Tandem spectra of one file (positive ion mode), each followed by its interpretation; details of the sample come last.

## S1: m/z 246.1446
228.134:100[C10H18N3O3+] 183.113:47[C9H15N2O2+] 229.118:45[C10H17N2O4+] 118.086:24[C5H12NO2+] 143.117:18[C7H15N2O+] 83.060:12[C4H7N2+] 72.081:11[C4H10N+] 84.044:8[C4H6NO+] 182.129:8[C9H16N3O+] 228.114:8 132.000:6 185.158:6 211.108:6[C10H15N2O3+] 79.107:5 111.931:5
Assignment: Likely formula C10H19N3O4 ([M+H]+, ion C10H20N3O4+). Class: Carboxylic acids and derivatives. Confidence 0.96. Eluted at 4.5 min.
Possible structures for C10H19N3O4 [M+H]+ (probability): 0.45 Glutaminyl-Valine, CC(C)C(NC(=O)C(N)CCC(N)=O)C(=O)O; 0.55 not listed

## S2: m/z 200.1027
200.103:100[C8H14N3O3+ precursor] 58.065:23[C3H8N+] 182.092:4[C8H12N3O2+] 172.108:4[C7H14N3O2+] 154.098:4[C7H12N3O+] 182.117:3 114.066:3[C4H8N3O+] 115.050:2[C4H7N2O2+] 74.096:2[C4H12N+] 154.086:2 87.055:2[C3H7N2O+] 183.112:1 86.060:1[C4H8NO+] 100.076:1[C5H10NO+] 77.031:1
Assignment: The ion is C8H14N3O3+. Class: Carboxylic acids and derivatives. Confidence 0.99. Eluted at 4.5 min.

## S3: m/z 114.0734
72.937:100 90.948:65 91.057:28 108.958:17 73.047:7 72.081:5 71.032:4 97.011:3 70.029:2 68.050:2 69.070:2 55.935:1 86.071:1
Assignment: Unassigned. Eluted at 4.5 min.

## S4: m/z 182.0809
136.076:100[C8H10NO+] 165.054:60[C9H9O3+] 123.044:30[C7H7O2+] 147.044:17[C9H7O2+] 119.049:11[C8H7O+] 182.081:8[C9H12NO3+ precursor] 91.054:3[C7H7+] 95.049:1[C6H7O+]
Assignment: [M+H]+, C9H11NO3, NC(Cc1ccc(O)cc1)C(=O)O, Tyrosine [level 2]. Class: Organic acids and derivatives > Carboxylic acids and derivatives. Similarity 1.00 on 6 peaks. Eluted at 4.5 min.

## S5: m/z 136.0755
136.076:100[C8H10NO+ precursor] 91.054:97[C7H7+] 119.049:69[C8H7O+] 118.065:4[C8H8N+] 109.065:3 107.049:2 108.081:1
Assignment: The ion is C8H10NO+. Possibly formed in the source. Confidence 1.00. Eluted at 4.5 min.

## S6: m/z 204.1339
70.065:100[C4H8N+] 112.087:85[C5H10N3+] 158.117:68 204.137:33 158.081:6[C7H12NO3+] 60.044:6[C2H6NO+] 140.107:6 186.076:5 101.059:3 186.112:3 174.112:3 90.092:2 86.096:2 104.070:2 102.998:2
Assignment: The ion is C8H18N3O3+. Confidence 0.94. Eluted at 4.6 min.

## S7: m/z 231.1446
231.145:100[C9H19N4O3+ precursor] 172.097:21[C8H14NO3+] 158.081:18[C7H12NO3+] 214.118:17[C9H16N3O3+] 140.070:14[C7H10NO2+] 175.119:9[C6H15N4O2+] 171.113:9[C8H15N2O2+] 158.093:6[C6H12N3O2+] 70.065:6[C4H8N+] 113.071:5[C5H9N2O+] 115.086:4[C5H11N2O+] 186.076:4 128.107:3[C7H14NO+] 112.087:2[C5H10N3+] 185.129:2 116.071:2[C5H10NO2+] 60.056:2 74.060:2[C3H8NO+]
Assignment: Likely formula C9H18N4O3 ([M+H]+, ion C9H19N4O3+). Class: Carboxylic acids and derivatives. Confidence 0.98. Eluted at 4.6 min.

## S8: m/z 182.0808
136.076:100[C8H10NO+] 165.054:59[C9H9O3+] 123.044:27[C7H7O2+] 147.044:16[C9H7O2+] 119.049:13[C8H7O+] 182.081:8[C9H12NO3+ precursor] 91.054:2[C7H7+] 139.982:1 121.065:1[C8H9O+] 95.049:1[C6H7O+]
Assignment: Neutral formula C9H11NO3 ([M+H]+); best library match Tyrosine, SMILES c1cc(O)ccc1CC(N)C(=O)O. Compound class: Carboxylic acids and derivatives. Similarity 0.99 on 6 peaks. Eluted at 4.6 min.

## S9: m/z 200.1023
200.103:100[C8H14N3O3+ precursor] 182.092:30[C8H12N3O2+] 58.065:6[C3H8N+] 114.066:5[C4H8N3O+] 74.096:3[C4H12N+] 182.118:3 138.102:3[C7H12N3+] 145.946:2 183.112:2 75.100:2 70.065:2[C4H8N+]
Assignment: Likely formula C8H13N3O3 ([M+H]+, ion C8H14N3O3+). Confidence 0.84. Eluted at 4.6 min.

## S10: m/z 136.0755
136.076:100[C8H10NO+ precursor] 91.054:96[C7H7+] 119.049:69[C8H7O+] 118.065:6[C8H8N+] 107.049:3 55.935:3 109.065:2 125.961:1 72.937:1 107.951:1 90.947:1
Assignment: The ion is C8H10NO+. Possibly formed in the source. Confidence 1.00. Eluted at 4.7 min.

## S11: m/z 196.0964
196.097:100[C10H14NO3+ precursor] 96.044:12[C5H6NO+] 150.054:3[C8H8NO2+] 178.085:3[C10H12NO2+] 107.113:2 133.926:2 55.994:2 148.984:2 135.067:2[C8H9NO+•] 127.839:2
Assignment: Likely formula C10H13NO3 ([M+H]+, ion C10H14NO3+). Confidence 0.94. Eluted at 4.7 min.
Possible structures for C10H13NO3 [M+H]+ (probability): 0.12 O=C1C2=C(COC3CCCN23)CC1O (in silico); 0.88 not listed

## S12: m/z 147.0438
119.049:100[C8H7O+] 147.044:37[C9H7O2+ precursor] 128.951:16 91.054:14[C7H7+] 103.054:7[C8H7+] 55.935:4 123.965:3 88.968:2 105.003:2 70.958:2 90.948:1 118.963:1 119.086:1
Assignment: The ion is C9H7O2+. Possibly formed in the source. Confidence 1.00. Eluted at 4.7 min.

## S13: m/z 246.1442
228.134:100[C10H18N3O3+] 229.118:52[C10H17N2O4+] 183.113:51[C9H15N2O2+] 118.086:20[C5H12NO2+] 174.103:13[C10H12N3+] 84.044:11[C4H6NO+] 83.060:10[C4H7N2+] 72.081:9[C4H10N+] 182.129:7[C9H16N3O+] 211.107:6[C10H15N2O3+] 101.071:5[C4H9N2O+] 202.097:4 246.144:4[C10H20N3O4+ precursor] 200.082:4 228.157:2 229.094:2 218.093:1 155.119:1
Assignment: Likely formula C10H19N3O4 ([M+H]+, ion C10H20N3O4+). Class: Carboxylic acids and derivatives. Confidence 1.00. Eluted at 4.7 min.
Possible structures for C10H19N3O4 [M+H]+ (probability): 0.24 Glutaminyl-Valine, CC(C)C(NC(=O)C(N)CCC(N)=O)C(=O)O; 0.76 not listed

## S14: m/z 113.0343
113.034:100[C4H5N2O2+ precursor] 70.029:29[C3H4NO+] 96.008:16[C4H2NO2+] 95.024:2[C4H3N2O+] 71.940:1 71.929:1 95.013:1 69.045:1[C3H5N2+] 67.054:1 69.034:1 72.937:1
Assignment: Putatively Uracil (C4H4N2O2, [M+H]+): O=c1cc[nH]c(=O)[nH]1. Class: Diazines. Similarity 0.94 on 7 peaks. Eluted at 4.7 min.

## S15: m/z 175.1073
129.102:100[C6H13N2O+] 118.086:94[C5H12NO2+] 72.081:81[C4H10N+] 175.107:10[C7H15N2O3+ precursor] 157.097:4[C7H13N2O2+] 55.055:2[C4H7+]
Assignment: C7H14N2O3, seen as [M+H]+. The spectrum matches Gly-Val, CC(C)C(N=C(O)CN)C(=O)O (MSI level 2). Could also be CC(CC(N)=O)NC(C)C(=O)O. Belongs to Carboxylic acids and derivatives. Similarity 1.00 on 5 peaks. Eluted at 4.7 min.

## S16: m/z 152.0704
152.070:100[C8H10NO2+ precursor] 110.060:39[C6H8NO+] 67.018:25[C4H3O+] 137.047:12[C7H7NO2+•] 107.960:8 124.076:7[C7H10NO+] 92.900:6 124.039:5[C6H6NO2+] 59.073:5 134.060:4[C8H8NO+] 133.927:3 92.979:3 60.031:2
Assignment: The ion is C8H10NO2+. Confidence 1.00. Eluted at 4.7 min.

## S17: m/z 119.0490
91.054:100[C7H7+] 119.049:46[C8H7O+ precursor] 59.930:15 73.084:11 90.948:8 65.039:6[C5H5+] 72.937:5 116.966:5 72.081:3 108.958:2 56.942:2 82.942:2 55.055:1 111.852:1 79.893:1
Assignment: The ion is C8H7O+. Possibly formed in the source. Confidence 0.99. Eluted at 4.7 min.

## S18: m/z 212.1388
195.113:100[C10H15N2O2+] 212.139:22[C10H18N3O2+ precursor] 167.117:3 70.065:1 166.086:1 143.945:1
Assignment: Likely formula C10H17N3O2 ([M+H]+, ion C10H18N3O2+). Confidence 0.89. Eluted at 4.8 min.

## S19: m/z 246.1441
228.135:100[C10H18N3O3+] 229.118:62[C10H17N2O4+] 183.113:60[C9H15N2O2+] 174.102:29[C10H12N3+] 118.086:25[C5H12NO2+] 83.060:14[C4H7N2+] 200.128:13 72.081:11[C4H10N+] 200.082:10 84.044:10[C4H6NO+] 101.071:7[C4H9N2O+] 202.098:7 85.873:6 182.130:6 210.880:6 74.065:5
Assignment: Likely formula C10H19N3O4 ([M+H]+, ion C10H20N3O4+). Class: Carboxylic acids and derivatives. Confidence 0.99. Eluted at 4.8 min.
Possible structures for C10H19N3O4 [M+H]+ (probability): 0.24 Glutaminyl-Valine, CC(C)C(NC(=O)C(N)CCC(N)=O)C(=O)O; 0.76 not listed

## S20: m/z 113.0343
113.034:100[C4H5N2O2+ precursor] 70.029:29[C3H4NO+] 96.008:17[C4H2NO2+] 95.024:2[C4H3N2O+] 95.013:2 71.929:2 71.940:1 72.937:1 67.054:1 69.045:1[C3H5N2+] 53.939:1 57.034:1 95.049:1 69.033:1 90.948:1 89.951:1 85.028:1 67.018:1
Assignment: [M+H]+, C4H4N2O2, O=c1cc[nH]c(=O)[nH]1, Uracil [level 2]. Compound class: Diazines. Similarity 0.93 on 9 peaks. Eluted at 4.8 min.

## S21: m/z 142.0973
142.097:100[C6H12N3O+ precursor] 72.081:51[C4H10N+] 114.102:24[C5H12N3+] 113.964:23 58.065:13[C3H8N+] 72.937:12 131.974:11 90.948:7 56.942:7 116.966:2 100.075:1 108.958:1 136.953:1 74.953:1 55.935:1
Assignment: The ion is C6H12N3O+. Confidence 0.95. Eluted at 4.8 min.
Possible structures for C6H11N3O [M+H]+ (probability): 0.31 2-imino-1,5,5-trimethylimidazolidin-4-one, CN1C(=N)NC(=O)C1(C)C; 0.69 not listed

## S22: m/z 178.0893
133.032:100[C5H9O2S+] 178.089:53[C7H16NO2S+ precursor] 132.084:23[C6H14NS+] 130.086:16[C6H12NO2+] 84.081:9[C5H10N+] 88.022:6[C3H6NS+] 102.055:5[C4H8NO2+] 61.011:3 87.026:2 58.065:2 105.037:1
Assignment: Likely formula C7H15NO2S ([M+H]+, ion C7H16NO2S+). Class: Carboxylic acids and derivatives. Confidence 1.00. Eluted at 4.8 min.
Possible structures for C7H15NO2S [M+H]+ (probability): 0.35 2-(dimethylamino)-4-methylsulfanylbutanoic acid, CSCCC(C(=O)O)N(C)C; 0.06 2-(ethylamino)-4-methylsulfanylbutanoic acid, CCNC(CCSC)C(=O)O; 0.59 not listed

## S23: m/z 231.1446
231.145:100[C9H19N4O3+ precursor] 172.097:22[C8H14NO3+] 214.118:17[C9H16N3O3+] 171.113:10[C8H15N2O2+] 175.119:9[C6H15N4O2+] 158.092:8[C6H12N3O2+] 70.065:6[C4H8N+] 113.071:5[C5H9N2O+] 115.087:5[C5H11N2O+] 112.087:4[C5H10N3+] 116.071:4[C5H10NO2+] 213.135:2[C9H17N4O2+] 128.107:2[C7H14NO+] 126.091:1[C7H12NO+] 146.957:1 74.060:1[C3H8NO+] 57.034:1[C3H5O+] 157.109:1
Assignment: Likely formula C9H18N4O3 ([M+H]+, ion C9H19N4O3+). Class: Carboxylic acids and derivatives. Confidence 0.98. Eluted at 4.8 min.

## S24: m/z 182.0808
136.076:100[C8H10NO+] 165.054:64[C9H9O3+] 123.044:28[C7H7O2+] 147.044:17[C9H7O2+] 119.049:13[C8H7O+] 182.080:11[C9H12NO3+ precursor] 139.982:7 116.966:4 91.054:3[C7H7+] 156.997:1
Assignment: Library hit: Tyrosine; C9H11NO3; [M+H]+; NC(Cc1ccc(O)cc1)C(=O)O. Belongs to Organic acids and derivatives / Carboxylic acids and derivatives. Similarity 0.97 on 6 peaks. Eluted at 4.8 min.

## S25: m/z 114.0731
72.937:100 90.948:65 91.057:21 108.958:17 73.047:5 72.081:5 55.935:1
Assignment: No confident match or formula. Eluted at 4.8 min.

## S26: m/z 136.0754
136.076:100[C8H10NO+ precursor] 91.054:90[C7H7+] 119.049:64[C8H7O+] 55.935:10 90.947:5 118.065:5[C8H8N+] 72.937:4 125.961:3 107.049:3 109.065:3 71.929:2 108.081:2 108.958:2 107.950:1 65.039:1 102.076:1 81.903:1
Assignment: The ion is C8H10NO+. Possibly formed in the source. Confidence 1.00. Eluted at 4.9 min.

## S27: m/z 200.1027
200.104:100[C8H14N3O3+ precursor] 182.092:48[C8H12N3O2+] 154.098:26[C7H12N3O+] 87.044:7[C4H7O2+] 154.086:5 114.066:4[C4H8N3O+] 74.097:3[C4H12N+] 75.100:3 126.055:3[C6H8NO2+]
Assignment: Likely formula C8H13N3O3 ([M+H]+, ion C8H14N3O3+). Class: Carboxylic acids and derivatives. Confidence 0.96. Eluted at 4.9 min.
Possible structures for C8H13N3O3 [M+H]+ (probability): 0.20 4-(2-imino-3-methyl-5-oxoimidazolidin-1-yl)butanoic acid, CN1CC(=O)N(CCCC(=O)O)C1=N; 0.03 CN1CC(=O)NC1=NCCCC(=O)O (in silico); 0.77 not listed

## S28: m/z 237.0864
237.086:100[C11H13N2O4+ precursor] 108.044:11[C6H6NO+] 146.060:11[C9H8NO+] 191.081:6[C10H11N2O2+] 130.050:5[C5H8NO3+] 213.923:3 126.055:2[C6H8NO2+] 132.080:2[C9H10N+] 194.944:2 88.076:2 208.098:1 84.044:1[C4H6NO+] 96.044:1[C5H6NO+] 110.060:1[C6H8NO+]
Assignment: The ion is C11H13N2O4+. Class: Carboxylic acids and derivatives. Confidence 0.99. Eluted at 4.9 min.

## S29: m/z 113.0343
113.034:100[C4H5N2O2+ precursor] 70.029:30[C3H4NO+] 96.008:15[C4H2NO2+] 95.024:3[C4H3N2O+] 95.013:2 57.034:2 67.054:2 71.940:2 95.049:2 71.929:1 72.937:1 69.045:1[C3H5N2+] 70.065:1 69.033:1 67.018:1 90.947:1 85.076:1 68.013:1[C3H2NO+]
Assignment: Level 2: Uracil | C4H4N2O2 | [M+H]+ | O=c1cc[nH]c(=O)[nH]1. Belongs to Organoheterocyclic compounds > Diazines. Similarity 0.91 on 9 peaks. Eluted at 4.9 min.

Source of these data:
Organism or sample type: Homo sapiens
Method: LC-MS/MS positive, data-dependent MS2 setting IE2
Treatment: omnivore diet
Extract: lyophilized
Material: stool
Study: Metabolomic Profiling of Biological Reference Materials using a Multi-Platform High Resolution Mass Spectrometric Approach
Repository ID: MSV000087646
